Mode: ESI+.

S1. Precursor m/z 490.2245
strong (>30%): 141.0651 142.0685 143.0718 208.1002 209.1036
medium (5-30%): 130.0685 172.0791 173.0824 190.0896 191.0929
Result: No confident match or formula. RT 94 s.

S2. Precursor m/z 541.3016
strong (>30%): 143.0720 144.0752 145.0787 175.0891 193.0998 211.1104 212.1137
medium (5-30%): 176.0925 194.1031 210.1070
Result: Unassigned. RT 99 s.

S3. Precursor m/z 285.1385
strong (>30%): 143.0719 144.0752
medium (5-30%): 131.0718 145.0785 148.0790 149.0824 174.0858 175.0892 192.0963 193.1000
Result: Unknown. RT 89 s.

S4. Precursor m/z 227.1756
strong (>30%): 100.1122 [C6H14N+] 209.1653 [C12H21N2O+ loss of H2O] 227.1754 [C12H23N2O2+ precursor]
medium (5-30%): 83.0857 [C6H11+] 96.0809 [C6H10N+]
weak (<5%): 107.0856 [C8H11+] 121.1014 [C9H13+] 135.0805 [C9H11O+ loss of C3H12N2O] 167.0702
Result: Composition C12H23N2O2+; not identified further. RT 85 s.

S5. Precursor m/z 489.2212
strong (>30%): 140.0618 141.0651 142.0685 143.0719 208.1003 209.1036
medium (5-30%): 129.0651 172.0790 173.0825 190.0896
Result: Unknown. RT 91 s.

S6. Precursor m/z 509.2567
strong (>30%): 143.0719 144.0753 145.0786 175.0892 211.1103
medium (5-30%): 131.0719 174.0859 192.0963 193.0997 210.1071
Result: Unassigned. RT 104 s.

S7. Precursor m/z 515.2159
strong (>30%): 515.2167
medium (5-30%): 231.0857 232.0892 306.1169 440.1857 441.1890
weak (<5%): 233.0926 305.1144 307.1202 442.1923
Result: No annotation. RT 99 s.

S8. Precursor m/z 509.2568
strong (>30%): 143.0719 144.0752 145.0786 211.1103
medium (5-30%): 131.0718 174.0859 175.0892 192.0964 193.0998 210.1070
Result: Unassigned. RT 74 s.

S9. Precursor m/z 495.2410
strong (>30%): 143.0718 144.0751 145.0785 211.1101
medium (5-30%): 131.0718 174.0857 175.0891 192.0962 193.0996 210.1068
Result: Not annotated. RT 77 s.

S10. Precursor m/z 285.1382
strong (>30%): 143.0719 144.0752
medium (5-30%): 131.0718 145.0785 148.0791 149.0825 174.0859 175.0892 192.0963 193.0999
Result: Unassigned. RT 95 s.

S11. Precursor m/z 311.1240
strong (>30%): 293.1133 [C14H17N2O5+ loss of H2O] 311.1240 [C14H19N2O6+ precursor]
medium (5-30%): 122.0713 247.1072 [C13H15N2O3+ loss of CH2O2 + H2O] 248.0922 [C13H14NO4+ loss of CH5NO2] 265.1183 [C13H17N2O4+ loss of CH2O2] 275.1023 [C14H15N2O4+ loss of 2 H2O] 293.1507 294.0947
weak (<5%): 249.1237 [C13H17N2O3+ loss of CH2O3]
Result: Composition C14H19N2O6+; not identified further. RT 76 s.

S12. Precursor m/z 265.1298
strong (>30%): 167.0929 [C7H11N4O+ loss of C5H6O2]
medium (5-30%): 99.0442 [C5H7O2+] 122.0714 [C6H8N3+] 139.0979 [C6H11N4+] 247.1172 265.1264
weak (<5%): 81.0449 [C4H5N2+] 202.0977 [C11H12N3O+ loss of CH5NO2]
Result: Ion C12H17N4O3+, likely [M+H]+ of C12H16N4O3; structure open. RT 71 s.

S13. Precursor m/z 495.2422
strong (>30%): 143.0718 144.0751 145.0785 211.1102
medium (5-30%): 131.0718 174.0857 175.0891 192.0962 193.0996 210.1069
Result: Unknown. RT 41 s.

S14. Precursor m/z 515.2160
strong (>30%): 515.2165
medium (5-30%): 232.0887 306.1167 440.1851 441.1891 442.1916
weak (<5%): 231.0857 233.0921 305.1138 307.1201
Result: Unknown. RT 93 s.

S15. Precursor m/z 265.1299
strong (>30%): 122.0714 [C6H8N3+] 167.0929 [C7H11N4O+ loss of C5H6O2] 265.1266 [C12H17N4O3+ precursor]
medium (5-30%): 99.0441 [C5H7O2+] 139.0980 [C6H11N4+] 247.1181
weak (<5%): 81.0450 [C4H5N2+] 144.0480 202.0969 [C11H12N3O+ loss of CH5NO2]
Result: Ion C12H17N4O3+, likely [M+H]+ of C12H16N4O3; structure open. RT 53 s.

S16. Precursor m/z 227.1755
strong (>30%): 100.1122 [C6H14N+] 209.1653 [C12H21N2O+ loss of H2O] 227.1754 [C12H23N2O2+ precursor]
medium (5-30%): 96.0809 [C6H10N+] 121.1012 [C9H13+] 167.0702
weak (<5%): 83.0856 [C6H11+] 121.0649 [C8H9O+] 123.0806 [C8H11O+]
Result: Composition C12H23N2O2+; not identified further. RT 73 s.

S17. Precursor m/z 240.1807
strong (>30%): 89.0599 [C4H9O2+] 133.0861 195.1230 [C8H19O5+ loss of C2H7N]
medium (5-30%): 99.0442 [C5H7O2+] 103.0391 [C4H7O3+] 132.1116 133.1147 151.0968 [C6H15O4+ loss of C4H11NO] 177.1125 [C8H17O4+ loss of C2H9NO] 222.0758
Result: Ion C10H26NO5+, likely [M+NH4]+ of C10H22O5; structure open. RT 87 s.
Structure candidates for C10H22O5 [M+NH4]+, most likely first: 3,6,9,12-Tetraoxatetradecan-1-ol, CCOCCOCCOCCOCCO: 0.43; not listed: 0.57

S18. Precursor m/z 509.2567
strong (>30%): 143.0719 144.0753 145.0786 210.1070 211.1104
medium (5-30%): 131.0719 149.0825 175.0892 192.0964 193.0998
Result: No confident match or formula. RT 80 s.

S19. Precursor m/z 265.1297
strong (>30%): 167.0929 [C7H11N4O+ loss of C5H6O2] 265.1275 [C12H17N4O3+ precursor]
medium (5-30%): 81.0449 [C4H5N2+] 99.0442 [C5H7O2+] 122.0714 [C6H8N3+] 139.0979 [C6H11N4+]
weak (<5%): 123.0792 247.1083
Result: Composition C12H17N4O3+; not identified further. RT 83 s.

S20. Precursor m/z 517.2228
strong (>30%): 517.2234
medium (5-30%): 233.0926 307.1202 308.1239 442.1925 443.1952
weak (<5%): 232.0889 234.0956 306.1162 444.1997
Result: No confident match or formula. RT 102 s.

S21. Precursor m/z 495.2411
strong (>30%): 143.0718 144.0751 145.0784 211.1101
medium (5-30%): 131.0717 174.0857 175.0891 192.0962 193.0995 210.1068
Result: No annotation. RT 89 s.

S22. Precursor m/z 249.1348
strong (>30%): 122.0716 [C6H8N3+] 221.1400 249.1353 [C12H17N4O2+ precursor]
medium (5-30%): 81.0450 [C4H5N2+] 123.0792 [C6H9N3+•] 124.0870 [C6H10N3+] 204.1132 [C11H14N3O+ loss of CH3NO]
weak (<5%): 100.0758 [C5H10NO+] 164.1060 178.0977 [C9H12N3O+ loss of C3H5NO]
Result: Ion C12H17N4O2+, likely [M+H]+ of C12H16N4O2; structure open. RT 84 s.
Structure candidates for C12H16N4O2 [M+H]+, most likely first: CC(=CC=CO)N(C=O)Cc1cnc(C)nc1N (in silico): 0.13; not listed: 0.87

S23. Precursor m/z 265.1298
strong (>30%): 167.0929 [C7H11N4O+ loss of C5H6O2] 265.1288 [C12H17N4O3+ precursor]
medium (5-30%): 99.0442 [C5H7O2+] 122.0714 [C6H8N3+] 139.0979 [C6H11N4+] 202.0975 [C11H12N3O+ loss of CH5NO2] 247.1202
Result: Ion C12H17N4O3+, likely [M+H]+ of C12H16N4O3; structure open. RT 65 s.

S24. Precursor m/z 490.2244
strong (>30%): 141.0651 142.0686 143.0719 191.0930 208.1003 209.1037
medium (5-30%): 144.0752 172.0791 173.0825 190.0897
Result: Not annotated. RT 88 s.

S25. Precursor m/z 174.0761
strong (>30%): 128.0708 [C6H10NO2+ loss of CH2O2] 132.0657 [C5H10NO3+ loss of C2H2O]
medium (5-30%): 86.0602 [C4H8NO+ loss of C3H4O3] 88.0759 [C4H10NO+ loss of C3H2O3] 96.0445 [C5H6NO+ loss of C2H6O3] 100.0394 [C4H6NO2+ loss of C3H6O2] 114.0551 [C5H8NO2+ loss of C2H4O2] 142.0500 [C6H8NO3+ loss of CH4O] 156.0657 [C7H10NO3+ loss of H2O] 174.0762 [C7H12NO4+ precursor]
Result: Ion C7H12NO4+, likely [M+H]+ of C7H11NO4; structure open. RT 101 s.

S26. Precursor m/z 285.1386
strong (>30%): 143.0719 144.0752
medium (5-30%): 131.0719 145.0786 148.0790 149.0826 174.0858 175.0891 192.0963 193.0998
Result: Not annotated. RT 83 s.

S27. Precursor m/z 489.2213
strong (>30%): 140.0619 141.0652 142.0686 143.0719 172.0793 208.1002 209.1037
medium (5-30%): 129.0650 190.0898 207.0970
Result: No annotation. RT 85 s.

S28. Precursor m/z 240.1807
strong (>30%): 89.0598 [C4H9O2+] 133.0860 195.1230 [C8H19O5+ loss of C2H7N]
medium (5-30%): 99.0442 [C5H7O2+] 103.0391 [C4H7O3+] 132.1115 133.1148 222.0397 222.0750 222.1114
Result: Ion C10H26NO5+, likely [M+NH4]+ of C10H22O5; structure open. RT 81 s.
Structure candidates for C10H22O5 [M+NH4]+, most likely first: 3,6,9,12-Tetraoxatetradecan-1-ol, CCOCCOCCOCCOCCO: 0.43; not listed: 0.57

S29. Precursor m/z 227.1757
strong (>30%): 100.1121 [C6H14N+] 209.1652 [C12H21N2O+ loss of H2O] 227.1754 [C12H23N2O2+ precursor]
medium (5-30%): 96.0809 [C6H10N+]
weak (<5%): 83.0857 [C6H11+] 86.0602 [C4H8NO+] 107.0854 [C8H11+] 121.1014 [C9H13+]
Result: Composition C12H23N2O2+; not identified further. RT 49 s.

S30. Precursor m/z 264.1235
strong (>30%): 264.1239 [C14H18NO4+ precursor]
medium (5-30%): 246.1129 [C14H16NO3+ loss of H2O]
weak (<5%): 101.0601 [C5H9O2+] 144.0657 [C6H10NO3+] 204.1029 [C12H14NO2+ loss of C2H4O2] 204.1397 218.1175 [C13H16NO2+ loss of CH2O2] 220.1339 [C13H18NO2+ loss of CO2] 246.1490 247.1104
Result: Composition C14H18NO4+; not identified further. RT 52 s.

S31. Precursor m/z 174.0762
strong (>30%): 127.1044 128.0707 [C6H10NO2+ loss of CH2O2] 132.0656 [C5H10NO3+ loss of C2H2O]
medium (5-30%): 86.0602 [C4H8NO+ loss of C3H4O3] 96.0445 [C5H6NO+ loss of C2H6O3] 100.0394 [C4H6NO2+ loss of C3H6O2] 114.0551 [C5H8NO2+ loss of C2H4O2] 142.0500 [C6H8NO3+ loss of CH4O] 156.0656 [C7H10NO3+ loss of H2O] 174.0759 [C7H12NO4+ precursor]
Result: Ion C7H12NO4+, likely [M+H]+ of C7H11NO4; structure open. RT 80 s.

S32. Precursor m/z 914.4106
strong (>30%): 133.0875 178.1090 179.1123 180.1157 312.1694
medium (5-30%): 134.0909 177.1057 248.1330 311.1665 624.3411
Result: Not annotated. RT 63 s.

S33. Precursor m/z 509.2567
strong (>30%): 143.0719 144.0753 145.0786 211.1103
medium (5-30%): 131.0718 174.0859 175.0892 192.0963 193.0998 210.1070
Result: Unassigned. RT 86 s.

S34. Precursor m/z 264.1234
strong (>30%): 264.1239 [C14H18NO4+ precursor]
medium (5-30%): 144.0657 [C6H10NO3+] 246.1123 [C14H16NO3+ loss of H2O]
weak (<5%): 101.0598 [C5H9O2+] 111.0442 [C6H7O2+] 211.0958 [C11H15O4+ loss of C3H3N] 214.1075 [C10H16NO4+ loss of C4H2] 218.1174 [C13H16NO2+ loss of CH2O2] 232.1170 246.1519
Result: Composition C14H18NO4+; not identified further. RT 61 s.

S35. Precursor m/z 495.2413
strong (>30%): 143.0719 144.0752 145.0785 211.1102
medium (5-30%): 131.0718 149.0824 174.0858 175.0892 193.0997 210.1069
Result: No annotation. RT 71 s.

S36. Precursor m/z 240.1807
strong (>30%): 89.0599 [C4H9O2+] 133.0860 195.1230 [C8H19O5+ loss of C2H7N]
medium (5-30%): 103.0391 [C4H7O3+] 107.0704 [C4H11O3+] 151.0966 [C6H15O4+ loss of C4H11NO] 177.1124 [C8H17O4+ loss of C2H9NO]
Result: Ion C10H26NO5+, likely [M+NH4]+ of C10H22O5; structure open. RT 105 s.
Structure candidates for C10H22O5 [M+NH4]+, most likely first: 3,6,9,12-Tetraoxatetradecan-1-ol, CCOCCOCCOCCOCCO: 0.43; not listed: 0.57

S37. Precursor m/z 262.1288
strong (>30%): 126.0551 [C6H8NO2+] 168.0657 [C8H10NO3+ loss of C3H10O3] 202.1075 [C9H16NO4+ loss of C2H4O2] 220.1184 [C9H18NO5+ loss of C2H2O]
medium (5-30%): 152.0709 [C8H10NO2+] 153.0550 [C8H9O3+] 170.0816 [C8H12NO3+ loss of C3H8O3] 184.0977 [C9H14NO3+ loss of C2H6O3] 209.0813 [C11H13O4+ loss of 2 H2O + NH3] 227.0916 [C11H15O5+ loss of H2O + NH3]
Result: Composition C11H20NO6+; not identified further. RT 103 s.

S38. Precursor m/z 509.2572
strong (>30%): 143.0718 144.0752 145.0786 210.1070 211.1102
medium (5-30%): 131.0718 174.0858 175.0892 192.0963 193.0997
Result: No confident match or formula. RT 49 s.

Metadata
Source given for the study: environmental samples
MS platform: Q Exactive
Study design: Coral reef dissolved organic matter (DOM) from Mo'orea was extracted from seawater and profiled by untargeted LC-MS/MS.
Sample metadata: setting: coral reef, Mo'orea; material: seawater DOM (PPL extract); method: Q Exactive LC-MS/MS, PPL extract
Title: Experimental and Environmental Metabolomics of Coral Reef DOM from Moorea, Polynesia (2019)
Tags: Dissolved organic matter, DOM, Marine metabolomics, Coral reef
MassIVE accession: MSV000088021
